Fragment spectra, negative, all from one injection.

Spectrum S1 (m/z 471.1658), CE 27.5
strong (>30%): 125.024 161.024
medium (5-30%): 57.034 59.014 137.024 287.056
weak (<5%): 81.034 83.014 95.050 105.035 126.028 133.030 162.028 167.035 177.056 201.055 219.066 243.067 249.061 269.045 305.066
C25H27O9-; most likely C25H28O9 as [M-H]-. No structure assigned. (p = 0.87).
Peak assignments: 57.034 C3H5O- | 59.014 C2H3O2- | 105.035 C7H5O- | 125.024 C6H5O3- | 137.024 C7H5O3- | 161.024 C9H5O3- | 287.056 C15H11O6- | 305.066 C15H13O7-

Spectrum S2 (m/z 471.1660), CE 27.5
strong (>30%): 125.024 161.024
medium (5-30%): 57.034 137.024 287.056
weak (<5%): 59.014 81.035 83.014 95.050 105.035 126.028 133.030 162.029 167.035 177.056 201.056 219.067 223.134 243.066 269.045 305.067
C25H27O9-; most likely C25H28O9 as [M-H]-. No structure assigned. (p = 0.87).
Peak assignments: 57.034 C3H5O- | 105.035 C7H5O- | 125.024 C6H5O3- | 137.024 C7H5O3- | 161.024 C9H5O3- | 287.056 C15H11O6- | 305.067 C15H13O7-

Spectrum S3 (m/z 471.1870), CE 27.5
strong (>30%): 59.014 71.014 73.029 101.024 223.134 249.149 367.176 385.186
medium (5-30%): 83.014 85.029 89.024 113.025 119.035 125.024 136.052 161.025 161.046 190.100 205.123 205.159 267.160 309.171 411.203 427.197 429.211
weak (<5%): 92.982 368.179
C22H31O11-; most likely C22H32O11 as [M-H]-. No structure assigned. (p = 0.98).
Peak assignments: 59.014 C2H3O2- | 71.014 C3H3O2- | 73.029 C3H5O2- | 83.014 C4H3O2- | 85.029 C4H5O2- | 89.024 C3H5O3- | 101.024 C4H5O3- | 113.025 C5H5O3- | 119.035 C4H7O4- | 125.024 C6H5O3- | 161.025 C9H5O3- | 161.046 C6H9O5- | 205.123 C13H17O2- | 205.159 C14H21O- | 223.134 C13H19O3- | 249.149 C15H21O3- | 267.160 C15H23O4- | 309.171 C17H25O5- | 367.176 C19H27O7- | 385.186 C19H29O8- (C3H2O3 lost) | 427.197 C21H31O9- (CO2 lost)

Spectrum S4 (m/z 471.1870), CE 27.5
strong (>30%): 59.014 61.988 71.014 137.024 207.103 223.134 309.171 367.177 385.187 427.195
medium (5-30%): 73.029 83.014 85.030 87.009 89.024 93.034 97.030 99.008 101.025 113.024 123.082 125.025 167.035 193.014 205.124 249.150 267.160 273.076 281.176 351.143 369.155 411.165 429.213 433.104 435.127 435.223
Composition C22H31O11-; not identified further. (p = 1.00).
Peak assignments: 59.014 C2H3O2- | 71.014 C3H3O2- | 73.029 C3H5O2- | 83.014 C4H3O2- | 85.030 C4H5O2- | 87.009 C3H3O3- | 89.024 C3H5O3- | 93.034 C6H5O- | 97.030 C5H5O2- | 99.008 C4H3O3- | 101.025 C4H5O3- | 113.024 C5H5O3- | 123.082 C8H11O- | 125.025 C6H5O3- | 137.024 C7H5O3- | 167.035 C8H7O4- | 193.014 C9H5O5- | 205.124 C13H17O2- | 207.103 C12H15O3- | 223.134 C13H19O3- | 249.150 C15H21O3- | 267.160 C15H23O4- | 281.176 C16H25O4- | 309.171 C17H25O5- | 367.177 C19H27O7- | 369.155 C18H25O8- | 385.187 C19H29O8- (C3H2O3 lost) | 411.165 C20H27O9- (C2H4O2 lost)

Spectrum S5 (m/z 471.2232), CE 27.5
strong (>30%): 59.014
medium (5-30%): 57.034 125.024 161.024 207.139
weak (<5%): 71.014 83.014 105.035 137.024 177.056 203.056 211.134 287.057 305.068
Best formula C23H36O10 as [M-H]-; not identified further.
Peak assignments: 57.034 C3H5O- | 59.014 C2H3O2- | 125.024 C6H5O3- | 161.024 C9H5O3- | 207.139 C13H19O2-

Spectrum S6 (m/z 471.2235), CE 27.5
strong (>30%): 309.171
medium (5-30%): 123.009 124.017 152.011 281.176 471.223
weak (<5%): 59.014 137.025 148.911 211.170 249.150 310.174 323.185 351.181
C23H35O10-; most likely C23H36O10 as [M-H]-. No structure assigned. (p = 0.98).
Peak assignments: 281.176 C16H25O4- | 309.171 C17H25O5- | 351.181 C19H27O6- | 471.223 C23H35O10- (precursor)

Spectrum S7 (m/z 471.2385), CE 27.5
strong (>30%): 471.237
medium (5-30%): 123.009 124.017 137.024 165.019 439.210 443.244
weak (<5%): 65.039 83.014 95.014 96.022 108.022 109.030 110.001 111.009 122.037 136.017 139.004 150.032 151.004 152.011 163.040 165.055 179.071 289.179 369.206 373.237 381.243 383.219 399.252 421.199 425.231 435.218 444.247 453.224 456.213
Composition C27H35O7-; not identified further. (p = 1.00).
Peak assignments: 65.039 C5H5- | 83.014 C4H3O2- | 95.014 C5H3O2- | 108.022 C6H4O2-• | 109.030 C6H5O2- | 111.009 C5H3O3- | 124.017 C6H4O3-• | 137.024 C7H5O3- | 163.040 C9H7O3- | 165.019 C8H5O4- | 165.055 C9H9O3- | 179.071 C10H11O3- | 369.206 C23H29O4- | 381.243 C25H33O3- (C2H2O4 lost) | 435.218 C27H31O5- (2 H2O lost) | 443.244 C26H35O6- (CO lost) | 471.237 C27H35O7- (precursor)

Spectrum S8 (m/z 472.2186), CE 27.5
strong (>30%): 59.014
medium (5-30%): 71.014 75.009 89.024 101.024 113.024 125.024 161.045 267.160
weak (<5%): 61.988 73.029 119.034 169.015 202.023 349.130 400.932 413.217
Composition C22H34NO10-; not identified further. (p = 0.95).
Peak assignments: 59.014 C2H3O2- | 71.014 C3H3O2- | 73.029 C3H5O2- | 75.009 C2H3O3- | 89.024 C3H5O3- | 101.024 C4H5O3- | 113.024 C5H5O3- | 119.034 C4H7O4- | 125.024 C6H5O3- | 161.045 C6H9O5- | 169.015 C7H5O5- | 267.160 C15H23O4- | 413.217 C21H33O8- (CHNO2 lost)

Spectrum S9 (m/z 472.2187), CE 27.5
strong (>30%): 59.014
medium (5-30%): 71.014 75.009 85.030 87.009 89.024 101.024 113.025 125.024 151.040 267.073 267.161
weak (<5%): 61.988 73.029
Composition C22H34NO10-; not identified further. (p = 0.95).
Peak assignments: 59.014 C2H3O2- | 71.014 C3H3O2- | 73.029 C3H5O2- | 75.009 C2H3O3- | 85.030 C4H5O2- | 87.009 C3H3O3- | 89.024 C3H5O3- | 101.024 C4H5O3- | 113.025 C5H5O3- | 125.024 C6H5O3- | 151.040 C8H7O3- | 267.073 C9H15O9- | 267.161 C15H23O4-

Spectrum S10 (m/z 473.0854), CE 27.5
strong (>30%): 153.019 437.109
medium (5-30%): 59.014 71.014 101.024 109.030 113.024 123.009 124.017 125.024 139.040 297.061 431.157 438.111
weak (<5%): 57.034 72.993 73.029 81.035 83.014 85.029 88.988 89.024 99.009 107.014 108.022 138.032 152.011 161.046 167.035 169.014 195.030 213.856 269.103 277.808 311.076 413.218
C20H22ClO11-; most likely C20H22O11 as [M+Cl]-. No structure assigned. (p = 0.99).
Candidates for C20H22O11 [M+Cl]-, with the chance of each: COc1cc(OC2OC(COC(=O)c3ccc(O)c(O)c3)C(O)C(O)C2O)ccc1O (in silico) 0.11 | COc1cc(O)ccc1OC1OC(COC(=O)c2ccc(O)c(O)c2)C(O)C(O)C1O (in silico) 0.07 | other 0.82
Peak assignments: 59.014 C2H3O2- | 71.014 C3H3O2- | 73.029 C3H5O2- | 85.029 C4H5O2- | 101.024 C4H5O3- | 109.030 C6H5O2- | 113.024 C5H5O3- | 124.017 C6H4O3-• | 125.024 C6H5O3- | 139.040 C7H7O3- | 153.019 C7H5O4- | 161.046 C6H9O5- | 167.035 C8H7O4- | 297.061 C13H13O8- | 437.109 C20H21O11- (HCl lost)

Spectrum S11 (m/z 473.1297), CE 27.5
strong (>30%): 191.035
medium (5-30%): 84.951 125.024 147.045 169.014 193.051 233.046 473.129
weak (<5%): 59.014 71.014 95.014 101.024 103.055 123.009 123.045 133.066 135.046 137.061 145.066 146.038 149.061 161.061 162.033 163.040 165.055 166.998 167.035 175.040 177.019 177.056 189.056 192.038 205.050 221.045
C20H25O13-; most likely C20H26O13 as [M-H]-. No structure assigned. (p = 0.92).
Peak assignments: 59.014 C2H3O2- | 103.055 C8H7- | 125.024 C6H5O3- | 147.045 C9H7O2- | 169.014 C7H5O5- | 191.035 C10H7O4- | 193.051 C10H9O4- | 233.046 C12H9O5- | 473.129 C20H25O13- (precursor)

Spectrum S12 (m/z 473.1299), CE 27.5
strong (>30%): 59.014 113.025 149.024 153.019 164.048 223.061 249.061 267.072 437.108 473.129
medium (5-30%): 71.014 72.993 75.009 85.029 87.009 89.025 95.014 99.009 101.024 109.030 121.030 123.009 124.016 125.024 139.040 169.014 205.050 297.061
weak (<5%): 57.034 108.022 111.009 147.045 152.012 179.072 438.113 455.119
Composition C20H25O13-; not identified further. (p = 1.00).
Peak assignments: 57.034 C3H5O- | 59.014 C2H3O2- | 71.014 C3H3O2- | 72.993 C2HO3- | 75.009 C2H3O3- | 85.029 C4H5O2- | 87.009 C3H3O3- | 89.025 C3H5O3- | 95.014 C5H3O2- | 99.009 C4H3O3- | 101.024 C4H5O3- | 109.030 C6H5O2- | 111.009 C5H3O3- | 113.025 C5H5O3- | 121.030 C7H5O2- | 124.016 C6H4O3-• | 125.024 C6H5O3- | 139.040 C7H7O3- | 147.045 C9H7O2- | 149.024 C8H5O3- | 153.019 C7H5O4- | 164.048 C9H8O3-• | 169.014 C7H5O5- | 179.072 C10H11O3- | 205.050 C11H9O4- | 223.061 C11H11O5- | 249.061 C9H13O8- | 267.072 C9H15O9- | 297.061 C13H13O8- | 437.108 C20H21O11- (2 H2O lost) | 455.119 C20H23O12- (H2O lost) | 473.129 C20H25O13- (precursor)

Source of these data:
Species named by the depositors: Ardisia japonica
MS platform: Q Exactive
Project: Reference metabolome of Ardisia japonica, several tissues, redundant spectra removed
